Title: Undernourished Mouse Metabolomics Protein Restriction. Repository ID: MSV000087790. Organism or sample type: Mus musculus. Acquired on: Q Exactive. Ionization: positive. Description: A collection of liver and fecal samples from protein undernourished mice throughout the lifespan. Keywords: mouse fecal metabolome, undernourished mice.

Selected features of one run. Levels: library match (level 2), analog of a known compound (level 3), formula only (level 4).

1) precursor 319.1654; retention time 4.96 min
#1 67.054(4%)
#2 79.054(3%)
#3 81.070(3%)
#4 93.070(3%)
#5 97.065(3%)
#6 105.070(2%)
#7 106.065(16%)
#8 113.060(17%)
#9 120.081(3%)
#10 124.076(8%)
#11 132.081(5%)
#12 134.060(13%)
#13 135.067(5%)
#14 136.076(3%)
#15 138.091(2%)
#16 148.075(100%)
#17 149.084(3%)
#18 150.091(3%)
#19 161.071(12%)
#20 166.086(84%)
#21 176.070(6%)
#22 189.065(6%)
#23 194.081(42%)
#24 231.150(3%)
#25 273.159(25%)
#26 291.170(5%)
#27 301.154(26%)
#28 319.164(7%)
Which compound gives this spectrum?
C17H23N2O4+; most likely C17H22N2O4 as [M+H]+. No structure assigned. (p = 0.84).
Peaks:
67.054 C5H7+
106.065 C7H8N+
113.060 C6H9O2+
124.076 C7H10NO+
132.081 C9H10N+
134.060 C8H8NO+
148.075 C9H10NO+
161.071 C9H9N2O+
166.086 C9H12NO2+
176.070 C10H10NO2+
189.065 C10H9N2O2+
194.081 C10H12NO3+
273.159 C16H21N2O2+ (CH2O2 lost)
291.170 C16H23N2O3+ (CO lost)
301.154 C17H21N2O3+ (H2O lost)
319.164 C17H23N2O4+ (precursor)

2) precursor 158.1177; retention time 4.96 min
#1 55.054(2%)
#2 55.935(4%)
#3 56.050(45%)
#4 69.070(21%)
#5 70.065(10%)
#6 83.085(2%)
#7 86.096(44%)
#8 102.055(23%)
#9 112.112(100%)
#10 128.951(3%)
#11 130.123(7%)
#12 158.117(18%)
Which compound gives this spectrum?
C8H16NO2+; most likely C8H15NO2 as [M+H]+. No structure assigned. (p = 0.86).
Peaks:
56.050 C3H6N+
69.070 C5H9+ (C3H7NO2 lost)
70.065 C4H8N+ (C4H8O2 lost)
86.096 C5H12N+ (C3H4O2 lost)
102.055 C4H8NO2+ (C4H8 lost)
112.112 C7H14N+ (CH2O2 lost)
130.123 C7H16NO+ (CO lost)
158.117 C8H16NO2+ (precursor)
Structure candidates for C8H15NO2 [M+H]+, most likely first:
2-(ethenylamino)-4-methylpentanoic acid, C=CNC(CC(C)C)C(=O)O, p=0.13
2-methyl-4-(2-methylpropyl)-1,3-oxazolidin-5-one, CC(C)CC1NC(C)OC1=O, p=0.04
not listed, p=0.83

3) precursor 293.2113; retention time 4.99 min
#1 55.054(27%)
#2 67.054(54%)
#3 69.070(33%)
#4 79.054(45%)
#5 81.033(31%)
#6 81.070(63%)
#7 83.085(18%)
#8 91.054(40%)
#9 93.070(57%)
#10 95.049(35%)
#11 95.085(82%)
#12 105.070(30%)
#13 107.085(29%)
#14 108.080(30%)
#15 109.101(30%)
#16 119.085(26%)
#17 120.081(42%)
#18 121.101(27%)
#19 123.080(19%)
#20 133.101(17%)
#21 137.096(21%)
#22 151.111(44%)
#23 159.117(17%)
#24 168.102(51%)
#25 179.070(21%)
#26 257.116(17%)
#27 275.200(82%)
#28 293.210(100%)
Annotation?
Level 4: C18H29O3+.
Peaks:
55.054 C4H7+
67.054 C5H7+
69.070 C5H9+
79.054 C6H7+
81.033 C5H5O+
81.070 C6H9+
83.085 C6H11+
91.054 C7H7+
93.070 C7H9+
95.049 C6H7O+
95.085 C7H11+
105.070 C8H9+
107.085 C8H11+
109.101 C8H13+
119.085 C9H11+
121.101 C9H13+
123.080 C8H11O+
133.101 C10H13+
137.096 C9H13O+
151.111 C10H15O+
159.117 C12H15+
179.070 C10H11O3+
275.200 C18H27O2+ (H2O lost)
293.210 C18H29O3+ (precursor)

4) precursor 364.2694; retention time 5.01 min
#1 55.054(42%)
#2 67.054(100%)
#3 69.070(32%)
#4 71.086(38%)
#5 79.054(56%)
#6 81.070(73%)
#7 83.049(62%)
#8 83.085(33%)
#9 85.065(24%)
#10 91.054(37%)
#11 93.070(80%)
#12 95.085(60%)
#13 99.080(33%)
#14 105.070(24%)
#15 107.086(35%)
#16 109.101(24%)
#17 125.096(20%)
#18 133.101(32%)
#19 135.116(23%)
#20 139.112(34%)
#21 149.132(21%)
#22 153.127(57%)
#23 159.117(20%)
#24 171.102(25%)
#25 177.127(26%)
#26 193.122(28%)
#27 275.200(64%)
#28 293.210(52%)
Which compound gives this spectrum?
C18H38NO6+; most likely C18H34O6 as [M+NH4]+. No structure assigned. (p = 0.98).
Peaks:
55.054 C4H7+
67.054 C5H7+
69.070 C5H9+
71.086 C5H11+
79.054 C6H7+
81.070 C6H9+
83.049 C5H7O+
83.085 C6H11+
85.065 C5H9O+
91.054 C7H7+
93.070 C7H9+
95.085 C7H11+
99.080 C6H11O+
105.070 C8H9+
107.086 C8H11+
109.101 C8H13+
125.096 C8H13O+
133.101 C10H13+
135.116 C10H15+
139.112 C9H15O+
149.132 C11H17+
153.127 C10H17O+
159.117 C12H15+
171.102 C9H15O3+
177.127 C12H17O+
193.122 C12H17O2+
275.200 C18H27O2+ (H11NO4 lost)
293.210 C18H29O3+ (H9NO3 lost)

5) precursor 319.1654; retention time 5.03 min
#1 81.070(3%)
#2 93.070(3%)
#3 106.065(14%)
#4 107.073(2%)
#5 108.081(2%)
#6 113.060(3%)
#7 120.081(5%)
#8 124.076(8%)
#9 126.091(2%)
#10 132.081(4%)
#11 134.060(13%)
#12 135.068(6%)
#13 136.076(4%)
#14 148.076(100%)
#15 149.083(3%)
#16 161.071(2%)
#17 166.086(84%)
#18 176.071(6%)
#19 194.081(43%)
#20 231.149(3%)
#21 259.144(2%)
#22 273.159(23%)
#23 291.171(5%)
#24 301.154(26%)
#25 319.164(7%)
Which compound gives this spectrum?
C17H23N2O4+; most likely C17H22N2O4 as [M+H]+. No structure assigned. (p = 0.85).
Peaks:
106.065 C7H8N+
120.081 C8H10N+
124.076 C7H10NO+
134.060 C8H8NO+
148.076 C9H10NO+
166.086 C9H12NO2+
176.071 C10H10NO2+
194.081 C10H12NO3+
273.159 C16H21N2O2+ (CH2O2 lost)
291.171 C16H23N2O3+ (CO lost)
301.154 C17H21N2O3+ (H2O lost)
319.164 C17H23N2O4+ (precursor)

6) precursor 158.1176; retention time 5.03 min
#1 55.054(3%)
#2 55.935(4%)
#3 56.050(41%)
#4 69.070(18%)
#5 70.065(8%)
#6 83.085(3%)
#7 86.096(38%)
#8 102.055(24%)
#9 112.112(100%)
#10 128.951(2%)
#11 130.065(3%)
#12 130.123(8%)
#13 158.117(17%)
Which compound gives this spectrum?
C8H16NO2+; most likely C8H15NO2 as [M+H]+. No structure assigned. (p = 0.86).
Peaks:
56.050 C3H6N+
69.070 C5H9+ (C3H7NO2 lost)
70.065 C4H8N+ (C4H8O2 lost)
86.096 C5H12N+ (C3H4O2 lost)
102.055 C4H8NO2+ (C4H8 lost)
112.112 C7H14N+ (CH2O2 lost)
130.123 C7H16NO+ (CO lost)
158.117 C8H16NO2+ (precursor)
Structure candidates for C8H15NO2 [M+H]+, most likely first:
2-(ethenylamino)-4-methylpentanoic acid, C=CNC(CC(C)C)C(=O)O, p=0.13
2-methyl-4-(2-methylpropyl)-1,3-oxazolidin-5-one, CC(C)CC1NC(C)OC1=O, p=0.04
not listed, p=0.83

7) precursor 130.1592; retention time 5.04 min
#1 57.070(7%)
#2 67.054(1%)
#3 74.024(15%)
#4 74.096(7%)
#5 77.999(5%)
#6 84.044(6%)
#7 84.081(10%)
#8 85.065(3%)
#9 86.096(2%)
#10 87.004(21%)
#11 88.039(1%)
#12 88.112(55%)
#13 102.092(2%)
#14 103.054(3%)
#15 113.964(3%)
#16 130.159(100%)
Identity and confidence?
Composition C8H20N+; not identified further. Likely class: Organonitrogen compounds. (p = 1.00).
Peaks:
57.070 C4H9+ (C4H11N lost)
74.096 C4H12N+ (C4H8 lost)
88.112 C5H14N+ (C3H6 lost)
130.159 C8H20N+ (precursor)

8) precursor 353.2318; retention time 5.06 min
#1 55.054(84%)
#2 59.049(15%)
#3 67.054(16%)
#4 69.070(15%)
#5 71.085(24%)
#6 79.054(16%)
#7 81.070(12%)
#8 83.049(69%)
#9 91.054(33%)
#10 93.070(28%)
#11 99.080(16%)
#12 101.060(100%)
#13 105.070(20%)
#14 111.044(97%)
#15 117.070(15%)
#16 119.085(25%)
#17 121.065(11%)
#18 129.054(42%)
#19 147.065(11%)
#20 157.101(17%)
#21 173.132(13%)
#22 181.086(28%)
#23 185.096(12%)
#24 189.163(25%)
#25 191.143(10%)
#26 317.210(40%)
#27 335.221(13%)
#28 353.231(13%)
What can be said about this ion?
Composition C20H33O5+; not identified further. (p = 1.00).
Peaks:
55.054 C4H7+
59.049 C3H7O+
67.054 C5H7+
69.070 C5H9+
71.085 C5H11+
79.054 C6H7+
81.070 C6H9+
83.049 C5H7O+
91.054 C7H7+
93.070 C7H9+
99.080 C6H11O+
101.060 C5H9O2+
105.070 C8H9+
111.044 C6H7O2+
117.070 C9H9+
119.085 C9H11+
121.065 C8H9O+
129.054 C6H9O3+
147.065 C6H11O4+
157.101 C12H13+
173.132 C13H17+
181.086 C10H13O3+
185.096 C13H13O+
189.163 C14H21+
191.143 C13H19O+
317.210 C20H29O3+ (2 H2O lost)
335.221 C20H31O4+ (H2O lost)
353.231 C20H33O5+ (precursor)

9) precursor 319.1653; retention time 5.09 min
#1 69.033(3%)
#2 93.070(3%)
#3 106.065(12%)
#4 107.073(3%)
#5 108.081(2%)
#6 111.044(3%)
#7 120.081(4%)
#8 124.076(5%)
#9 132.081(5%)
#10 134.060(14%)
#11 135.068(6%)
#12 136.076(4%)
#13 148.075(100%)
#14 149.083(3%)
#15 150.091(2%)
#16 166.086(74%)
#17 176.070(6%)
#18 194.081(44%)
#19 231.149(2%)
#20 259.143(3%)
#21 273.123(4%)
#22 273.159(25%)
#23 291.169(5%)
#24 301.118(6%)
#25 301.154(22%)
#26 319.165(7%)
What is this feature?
C17H23N2O4+; most likely C17H22N2O4 as [M+H]+. No structure assigned. (p = 0.85).
Peaks:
106.065 C7H8N+
124.076 C7H10NO+
132.081 C9H10N+
134.060 C8H8NO+
136.076 C8H10NO+
148.075 C9H10NO+
166.086 C9H12NO2+
176.070 C10H10NO2+
194.081 C10H12NO3+
273.159 C16H21N2O2+ (CH2O2 lost)
291.169 C16H23N2O3+ (CO lost)
301.154 C17H21N2O3+ (H2O lost)
319.165 C17H23N2O4+ (precursor)

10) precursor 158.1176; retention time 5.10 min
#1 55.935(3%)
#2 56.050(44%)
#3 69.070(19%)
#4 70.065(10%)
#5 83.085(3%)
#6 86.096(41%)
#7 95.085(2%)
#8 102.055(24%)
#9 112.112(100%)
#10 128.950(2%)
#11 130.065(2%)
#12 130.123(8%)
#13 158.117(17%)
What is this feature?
C8H16NO2+; most likely C8H15NO2 as [M+H]+. No structure assigned. (p = 0.86).
Peaks:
56.050 C3H6N+
69.070 C5H9+ (C3H7NO2 lost)
70.065 C4H8N+ (C4H8O2 lost)
86.096 C5H12N+ (C3H4O2 lost)
102.055 C4H8NO2+ (C4H8 lost)
112.112 C7H14N+ (CH2O2 lost)
130.123 C7H16NO+ (CO lost)
158.117 C8H16NO2+ (precursor)
Structure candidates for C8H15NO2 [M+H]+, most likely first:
2-(ethenylamino)-4-methylpentanoic acid, C=CNC(CC(C)C)C(=O)O, p=0.13
2-methyl-4-(2-methylpropyl)-1,3-oxazolidin-5-one, CC(C)CC1NC(C)OC1=O, p=0.04
not listed, p=0.83

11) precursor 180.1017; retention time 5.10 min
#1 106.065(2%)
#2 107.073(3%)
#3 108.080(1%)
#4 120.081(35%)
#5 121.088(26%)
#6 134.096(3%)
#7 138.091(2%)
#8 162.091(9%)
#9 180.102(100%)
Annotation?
Composition C10H14NO2+; not identified further. Likely class: Pyridines and derivatives. Possibly formed in the source. (p = 1.00).
Peaks:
106.065 C7H8N+ (C3H6O2 lost)
120.081 C8H10N+ (C2H4O2 lost)
121.088 C8H11N+•
134.096 C9H12N+ (CH2O2 lost)
138.091 C8H12NO+ (C2H2O lost)
162.091 C10H12NO+ (H2O lost)
180.102 C10H14NO2+ (precursor)

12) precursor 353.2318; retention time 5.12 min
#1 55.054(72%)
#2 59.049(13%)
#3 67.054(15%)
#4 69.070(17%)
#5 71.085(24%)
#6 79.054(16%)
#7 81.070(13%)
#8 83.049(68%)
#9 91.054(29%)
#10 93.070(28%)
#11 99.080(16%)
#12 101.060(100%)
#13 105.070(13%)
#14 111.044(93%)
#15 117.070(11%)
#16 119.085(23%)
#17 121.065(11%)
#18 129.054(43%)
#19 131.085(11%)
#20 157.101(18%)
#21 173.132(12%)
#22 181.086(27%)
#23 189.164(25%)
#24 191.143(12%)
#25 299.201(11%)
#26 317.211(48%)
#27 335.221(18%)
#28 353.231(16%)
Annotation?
Composition C20H33O5+; not identified further. (p = 1.00).
Peaks:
55.054 C4H7+
59.049 C3H7O+
67.054 C5H7+
69.070 C5H9+
71.085 C5H11+
79.054 C6H7+
81.070 C6H9+
83.049 C5H7O+
91.054 C7H7+
93.070 C7H9+
99.080 C6H11O+
101.060 C5H9O2+
105.070 C8H9+
111.044 C6H7O2+
117.070 C9H9+
119.085 C9H11+
121.065 C8H9O+
129.054 C6H9O3+
131.085 C10H11+
157.101 C12H13+
173.132 C13H17+
181.086 C10H13O3+
189.164 C14H21+
191.143 C13H19O+
299.201 C20H27O2+ (3 H2O lost)
317.211 C20H29O3+ (2 H2O lost)
335.221 C20H31O4+ (H2O lost)
353.231 C20H33O5+ (precursor)

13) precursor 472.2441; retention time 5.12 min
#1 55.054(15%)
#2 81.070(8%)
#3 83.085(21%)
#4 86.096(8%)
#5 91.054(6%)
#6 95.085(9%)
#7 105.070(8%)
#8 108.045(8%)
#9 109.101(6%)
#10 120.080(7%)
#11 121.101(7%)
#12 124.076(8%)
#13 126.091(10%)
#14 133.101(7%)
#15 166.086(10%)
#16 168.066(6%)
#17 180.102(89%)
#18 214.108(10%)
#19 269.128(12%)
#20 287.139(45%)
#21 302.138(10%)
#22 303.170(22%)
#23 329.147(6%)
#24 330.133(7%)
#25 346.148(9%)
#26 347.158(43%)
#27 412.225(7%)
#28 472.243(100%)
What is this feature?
Composition C25H34N3O6+; not identified further. (p = 0.95).
Peaks:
55.054 C4H7+
81.070 C6H9+
83.085 C6H11+
86.096 C5H12N+
91.054 C7H7+
95.085 C7H11+
105.070 C8H9+
108.045 C6H6NO+
109.101 C8H13+
120.080 C8H10N+
121.101 C9H13+
124.076 C7H10NO+
126.091 C7H12NO+
133.101 C10H13+
166.086 C9H12NO2+
168.066 C8H10NO3+
180.102 C10H14NO2+
269.128 C16H17N2O2+
287.139 C16H19N2O3+
302.138 C17H20NO4+
303.170 C17H23N2O3+
330.133 C18H20NO5+
472.243 C25H34N3O6+ (precursor)

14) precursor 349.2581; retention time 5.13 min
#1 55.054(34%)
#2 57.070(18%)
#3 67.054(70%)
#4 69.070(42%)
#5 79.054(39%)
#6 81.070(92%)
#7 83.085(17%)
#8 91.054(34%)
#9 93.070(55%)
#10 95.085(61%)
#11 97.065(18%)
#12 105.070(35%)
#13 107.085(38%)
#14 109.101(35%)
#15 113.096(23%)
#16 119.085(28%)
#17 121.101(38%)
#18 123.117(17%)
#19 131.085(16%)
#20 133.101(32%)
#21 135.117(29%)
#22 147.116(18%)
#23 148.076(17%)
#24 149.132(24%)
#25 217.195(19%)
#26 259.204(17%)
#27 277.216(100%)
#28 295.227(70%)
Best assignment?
C18H37O6+; most likely C18H36O6 as [M+H]+. No structure assigned. Likely class: Fatty Acyls. (p = 0.98).
Peaks:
55.054 C4H7+
57.070 C4H9+
67.054 C5H7+
69.070 C5H9+
79.054 C6H7+
81.070 C6H9+
83.085 C6H11+
91.054 C7H7+
93.070 C7H9+
95.085 C7H11+
97.065 C6H9O+
105.070 C8H9+
107.085 C8H11+
109.101 C8H13+
113.096 C7H13O+
119.085 C9H11+
121.101 C9H13+
123.117 C9H15+
131.085 C10H11+
133.101 C10H13+
135.117 C10H15+
147.116 C11H15+
149.132 C11H17+
217.195 C16H25+
259.204 C18H27O+ (H10O5 lost)
277.216 C18H29O2+ (H8O4 lost)
295.227 C18H31O3+ (3 H2O lost)
Structure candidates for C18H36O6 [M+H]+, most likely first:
9,10,12,13-Tetrahydroxyoctadecanoic acid, CCCCCC(O)C(O)CC(O)C(O)CCCCCCCC(=O)O, p=0.19
O=C(O)CCCCCCCC(O)CCC(O)C(O)CCCCCO (in silico), p=0.05
not listed, p=0.76

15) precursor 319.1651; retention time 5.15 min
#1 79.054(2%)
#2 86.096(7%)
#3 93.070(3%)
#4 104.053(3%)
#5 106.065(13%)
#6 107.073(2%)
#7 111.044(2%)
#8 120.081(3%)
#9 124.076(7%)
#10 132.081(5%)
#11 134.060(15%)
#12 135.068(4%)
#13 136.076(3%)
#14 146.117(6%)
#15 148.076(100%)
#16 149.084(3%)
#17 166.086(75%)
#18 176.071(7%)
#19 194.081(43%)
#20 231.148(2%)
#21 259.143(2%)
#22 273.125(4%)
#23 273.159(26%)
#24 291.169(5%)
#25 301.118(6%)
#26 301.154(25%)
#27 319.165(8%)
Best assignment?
C17H23N2O4+; most likely C17H22N2O4 as [M+H]+. No structure assigned. (p = 0.84).
Peaks:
86.096 C5H12N+
106.065 C7H8N+
124.076 C7H10NO+
132.081 C9H10N+
134.060 C8H8NO+
146.117 C7H16NO2+
148.076 C9H10NO+
166.086 C9H12NO2+
176.071 C10H10NO2+
194.081 C10H12NO3+
273.159 C16H21N2O2+ (CH2O2 lost)
291.169 C16H23N2O3+ (CO lost)
301.154 C17H21N2O3+ (H2O lost)
319.165 C17H23N2O4+ (precursor)

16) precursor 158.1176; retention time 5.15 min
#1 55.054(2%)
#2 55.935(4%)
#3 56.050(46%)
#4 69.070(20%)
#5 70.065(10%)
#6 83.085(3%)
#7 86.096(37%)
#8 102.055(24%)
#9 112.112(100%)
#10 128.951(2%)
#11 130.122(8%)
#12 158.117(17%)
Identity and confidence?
C8H16NO2+; most likely C8H15NO2 as [M+H]+. No structure assigned. (p = 0.86).
Peaks:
56.050 C3H6N+
69.070 C5H9+ (C3H7NO2 lost)
70.065 C4H8N+ (C4H8O2 lost)
86.096 C5H12N+ (C3H4O2 lost)
102.055 C4H8NO2+ (C4H8 lost)
112.112 C7H14N+ (CH2O2 lost)
130.122 C7H16NO+ (CO lost)
158.117 C8H16NO2+ (precursor)
Structure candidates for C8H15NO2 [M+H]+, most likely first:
2-(ethenylamino)-4-methylpentanoic acid, C=CNC(CC(C)C)C(=O)O, p=0.13
2-methyl-4-(2-methylpropyl)-1,3-oxazolidin-5-one, CC(C)CC1NC(C)OC1=O, p=0.04
not listed, p=0.83

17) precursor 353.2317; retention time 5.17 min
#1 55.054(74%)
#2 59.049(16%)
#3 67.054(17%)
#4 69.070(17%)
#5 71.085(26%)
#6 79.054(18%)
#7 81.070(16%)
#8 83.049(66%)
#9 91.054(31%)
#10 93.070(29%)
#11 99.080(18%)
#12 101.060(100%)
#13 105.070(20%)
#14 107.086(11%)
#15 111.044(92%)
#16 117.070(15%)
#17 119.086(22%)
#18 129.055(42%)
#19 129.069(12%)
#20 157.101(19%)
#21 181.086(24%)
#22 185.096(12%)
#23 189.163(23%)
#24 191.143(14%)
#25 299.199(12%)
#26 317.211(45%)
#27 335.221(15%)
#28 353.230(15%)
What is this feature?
Composition C20H33O5+; not identified further. (p = 1.00).
Peaks:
55.054 C4H7+
59.049 C3H7O+
67.054 C5H7+
69.070 C5H9+
71.085 C5H11+
79.054 C6H7+
81.070 C6H9+
83.049 C5H7O+
91.054 C7H7+
93.070 C7H9+
99.080 C6H11O+
101.060 C5H9O2+
105.070 C8H9+
107.086 C8H11+
111.044 C6H7O2+
117.070 C9H9+
119.086 C9H11+
129.055 C6H9O3+
129.069 C10H9+
157.101 C12H13+
181.086 C10H13O3+
185.096 C13H13O+
189.163 C14H21+
191.143 C13H19O+
299.199 C20H27O2+ (3 H2O lost)
317.211 C20H29O3+ (2 H2O lost)
335.221 C20H31O4+ (H2O lost)
353.230 C20H33O5+ (precursor)

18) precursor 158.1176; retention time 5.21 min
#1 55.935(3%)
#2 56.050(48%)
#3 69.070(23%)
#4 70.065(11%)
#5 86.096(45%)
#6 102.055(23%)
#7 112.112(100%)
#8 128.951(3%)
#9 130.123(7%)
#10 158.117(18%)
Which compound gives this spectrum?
C8H16NO2+; most likely C8H15NO2 as [M+H]+. No structure assigned. (p = 0.86).
Peaks:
56.050 C3H6N+
69.070 C5H9+ (C3H7NO2 lost)
70.065 C4H8N+ (C4H8O2 lost)
86.096 C5H12N+ (C3H4O2 lost)
102.055 C4H8NO2+ (C4H8 lost)
112.112 C7H14N+ (CH2O2 lost)
130.123 C7H16NO+ (CO lost)
158.117 C8H16NO2+ (precursor)
Structure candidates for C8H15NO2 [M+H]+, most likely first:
2-(ethenylamino)-4-methylpentanoic acid, C=CNC(CC(C)C)C(=O)O, p=0.13
2-methyl-4-(2-methylpropyl)-1,3-oxazolidin-5-one, CC(C)CC1NC(C)OC1=O, p=0.04
not listed, p=0.83

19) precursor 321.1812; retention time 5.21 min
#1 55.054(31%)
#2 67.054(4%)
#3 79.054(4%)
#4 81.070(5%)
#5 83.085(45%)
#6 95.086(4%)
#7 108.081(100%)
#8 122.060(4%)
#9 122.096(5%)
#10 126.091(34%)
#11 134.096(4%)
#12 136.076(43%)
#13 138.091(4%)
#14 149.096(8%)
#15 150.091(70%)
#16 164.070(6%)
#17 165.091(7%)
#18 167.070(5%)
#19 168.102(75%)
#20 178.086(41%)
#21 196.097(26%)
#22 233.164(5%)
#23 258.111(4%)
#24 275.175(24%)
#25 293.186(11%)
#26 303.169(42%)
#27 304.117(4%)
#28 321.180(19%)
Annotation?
C17H25N2O4+; most likely C17H24N2O4 as [M+H]+. No structure assigned. (p = 0.89).
Peaks:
55.054 C4H7+
67.054 C5H7+
81.070 C6H9+
83.085 C6H11+
95.086 C7H11+
108.081 C7H10N+
122.060 C7H8NO+
122.096 C8H12N+
126.091 C7H12NO+
134.096 C9H12N+
136.076 C8H10NO+
138.091 C8H12NO+
149.096 C10H13O+
150.091 C9H12NO+
164.070 C9H10NO2+
165.091 C10H13O2+
167.070 C9H11O3+
168.102 C9H14NO2+
178.086 C10H12NO2+
196.097 C10H14NO3+
233.164 C14H21N2O+ (C3H4O3 lost)
275.175 C16H23N2O2+ (CH2O2 lost)
293.186 C16H25N2O3+ (CO lost)
303.169 C17H23N2O3+ (H2O lost)
321.180 C17H25N2O4+ (precursor)

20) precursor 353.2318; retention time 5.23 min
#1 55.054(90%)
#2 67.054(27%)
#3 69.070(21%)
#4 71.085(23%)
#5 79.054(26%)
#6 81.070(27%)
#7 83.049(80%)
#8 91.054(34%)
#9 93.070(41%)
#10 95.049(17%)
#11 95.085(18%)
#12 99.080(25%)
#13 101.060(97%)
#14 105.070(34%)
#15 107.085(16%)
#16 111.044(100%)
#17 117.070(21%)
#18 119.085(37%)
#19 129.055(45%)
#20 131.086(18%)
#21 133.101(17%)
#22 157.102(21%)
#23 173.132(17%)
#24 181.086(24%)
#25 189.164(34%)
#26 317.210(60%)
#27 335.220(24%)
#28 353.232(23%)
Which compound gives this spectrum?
Composition C20H33O5+; not identified further. (p = 1.00).
Peaks:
55.054 C4H7+
67.054 C5H7+
69.070 C5H9+
71.085 C5H11+
79.054 C6H7+
81.070 C6H9+
83.049 C5H7O+
91.054 C7H7+
93.070 C7H9+
95.049 C6H7O+
95.085 C7H11+
99.080 C6H11O+
101.060 C5H9O2+
105.070 C8H9+
107.085 C8H11+
111.044 C6H7O2+
117.070 C9H9+
119.085 C9H11+
129.055 C6H9O3+
131.086 C10H11+
133.101 C10H13+
157.102 C12H13+
173.132 C13H17+
181.086 C10H13O3+
189.164 C14H21+
317.210 C20H29O3+ (2 H2O lost)
335.220 C20H31O4+ (H2O lost)
353.232 C20H33O5+ (precursor)

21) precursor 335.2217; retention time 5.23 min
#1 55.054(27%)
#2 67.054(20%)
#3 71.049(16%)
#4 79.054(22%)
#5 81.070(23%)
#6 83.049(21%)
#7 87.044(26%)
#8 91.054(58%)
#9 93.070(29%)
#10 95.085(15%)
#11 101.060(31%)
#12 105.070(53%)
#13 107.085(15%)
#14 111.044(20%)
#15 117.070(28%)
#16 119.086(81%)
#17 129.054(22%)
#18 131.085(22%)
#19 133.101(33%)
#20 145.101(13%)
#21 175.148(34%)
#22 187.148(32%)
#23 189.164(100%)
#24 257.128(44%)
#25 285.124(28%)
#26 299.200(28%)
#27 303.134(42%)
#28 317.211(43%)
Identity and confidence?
Composition C20H31O4+; not identified further. (p = 1.00).
Peaks:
55.054 C4H7+
67.054 C5H7+
71.049 C4H7O+
79.054 C6H7+
81.070 C6H9+
83.049 C5H7O+
87.044 C4H7O2+
91.054 C7H7+
93.070 C7H9+
95.085 C7H11+
101.060 C5H9O2+
105.070 C8H9+
107.085 C8H11+
111.044 C6H7O2+
117.070 C9H9+
119.086 C9H11+
129.054 C6H9O3+
131.085 C10H11+
133.101 C10H13+
145.101 C11H13+
175.148 C13H19+
187.148 C14H19+
189.164 C14H21+
299.200 C20H27O2+ (2 H2O lost)
317.211 C20H29O3+ (H2O lost)

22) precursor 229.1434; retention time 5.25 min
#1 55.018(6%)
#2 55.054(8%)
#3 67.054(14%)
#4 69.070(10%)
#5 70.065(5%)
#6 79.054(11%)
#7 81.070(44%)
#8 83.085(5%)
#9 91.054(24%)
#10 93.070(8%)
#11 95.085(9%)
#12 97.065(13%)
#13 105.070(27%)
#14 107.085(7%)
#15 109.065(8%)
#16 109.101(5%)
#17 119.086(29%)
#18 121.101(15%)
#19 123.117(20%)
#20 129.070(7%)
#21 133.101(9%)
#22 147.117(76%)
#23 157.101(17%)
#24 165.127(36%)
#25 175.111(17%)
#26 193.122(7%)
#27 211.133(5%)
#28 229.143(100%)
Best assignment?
C12H20O4, seen as [M+H]+: FA 12:2;O2. (fatty acid).
Peaks:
55.018 C3H3O+
55.054 C4H7+
67.054 C5H7+
69.070 C5H9+
79.054 C6H7+
81.070 C6H9+
83.085 C6H11+
91.054 C7H7+
93.070 C7H9+
95.085 C7H11+
97.065 C6H9O+
105.070 C8H9+
107.085 C8H11+
109.065 C7H9O+
109.101 C8H13+
119.086 C9H11+
121.101 C9H13+
123.117 C9H15+
129.070 C10H9+
133.101 C10H13+ (C2H8O4 lost)
147.117 C11H15+ (CH6O4 lost)
157.101 C12H13+ (H8O4 lost)
165.127 C11H17O+ (CH2O2 + H2O lost)
175.111 C12H15O+ (3 H2O lost)
193.122 C12H17O2+ (2 H2O lost)
229.143 C12H21O4+ (precursor)
